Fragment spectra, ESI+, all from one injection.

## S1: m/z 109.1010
dominant: 67.0543 [C5H7+ loss of C3H6] / 109.1010 [C8H13+ (precursor)]
major: 81.0698 [C6H9+ loss of C2H4]
minor: 79.0542 [C6H7+ loss of C2H6]
trace: 72.9370 / 77.9987 / 107.0853 / 68.0574 / 87.0040
Result: The ion is C8H13+. It comes off at 631 s.

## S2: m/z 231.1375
dominant: 191.1425
major: 145.1011 [C11H13+ loss of C4H6O2] / 215.1430 / 147.1164 [C11H15+ loss of C4H4O2] / 131.0851 [C10H11+ loss of C5H8O2] / 173.1326 [C13H17+ loss of C2H2O2] / 175.1113 [C12H15O+ loss of C3H4O] / 173.0960 [C12H13O+ loss of C3H6O] / 191.1057 [C12H15O2+ loss of C3H4] / 187.1478 [C14H19+ loss of CO2]
minor: 159.0801 [C11H11O+ loss of C4H8O] / 135.0802 [C9H11O+ loss of C6H8O] / 105.0696 [C8H9+ loss of C7H10O2] / 121.0646 [C8H9O+ loss of C7H10O]
Result: The ion is C15H19O2+. It comes off at 631 s.

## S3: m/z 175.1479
dominant: 175.1479 [C13H19+ (precursor)]
major: 133.1011 [C10H13+ loss of C3H6] / 119.0854 [C9H11+ loss of C4H8] / 105.0697 [C8H9+ loss of C5H10]
minor: 81.0698 [C6H9+ loss of C7H10] / 73.0647 / 147.1165 [C11H15+ loss of C2H4] / 95.0854 [C7H11+ loss of C6H8] / 91.0539 [C7H7+ loss of C6H12] / 107.0851 [C8H11+ loss of C5H8] / 89.0597
trace: 93.0696 [C7H9+ loss of C6H10] / 157.1006 / 131.0850 [C10H11+ loss of C3H8]
Result: The ion is C13H19+. It comes off at 632 s.

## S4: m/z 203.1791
dominant: 203.1792 [C15H23+ (precursor)] / 147.1166 [C11H15+ loss of C4H8]
major: 119.0854 [C9H11+ loss of C6H12] / 95.0854 [C7H11+ loss of C8H12] / 133.1011 [C10H13+ loss of C5H10] / 105.0698 [C8H9+ loss of C7H14] / 109.1011 [C8H13+ loss of C7H10]
minor: 81.0698 [C6H9+ loss of C9H14] / 107.0854 [C8H11+ loss of C7H12] / 161.1322 [C12H17+ loss of C3H6] / 121.1010 [C9H13+ loss of C6H10] / 93.0699 [C7H9+ loss of C8H14] / 123.1167 [C9H15+ loss of C6H8] / 175.1478 [C13H19+ loss of C2H4]
Result: The ion is C15H23+. It comes off at 633 s.

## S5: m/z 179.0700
dominant: 147.0439 [C9H7O2+ loss of CH4O]
major: 161.0593 [C10H9O2+ loss of H2O] / 179.0701 [C10H11O3+ (precursor)] / 119.0490 [C8H7O+ loss of C2H4O2]
minor: 105.0699 [C8H9+ loss of C2H2O3] / 133.0646 [C9H9O+ loss of CH2O2] / 109.0646 / 118.0319 / 133.1011 / 161.1325 / 139.0386 / 55.0180 [C3H3O+ loss of C7H8O2] / 148.0474 / 161.0963
Result: C10H10O3, [M+H]+: Coniferyl aldehyde or an isomer (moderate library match). COc1cc(C=CC=O)ccc1O. Compound class: Benzenoids > Phenols. It comes off at 635 s.

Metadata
Listed for the study as a whole: Aspergillaceae sp., Meruliaceae sp.
Acquired on: Q Exactive Plus
Study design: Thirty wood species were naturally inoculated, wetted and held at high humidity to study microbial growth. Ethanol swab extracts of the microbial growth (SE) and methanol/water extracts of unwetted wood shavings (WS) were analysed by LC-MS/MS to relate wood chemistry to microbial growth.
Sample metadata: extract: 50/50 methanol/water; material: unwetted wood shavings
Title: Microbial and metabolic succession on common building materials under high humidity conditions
Keywords: metabolomics, built environment, wood
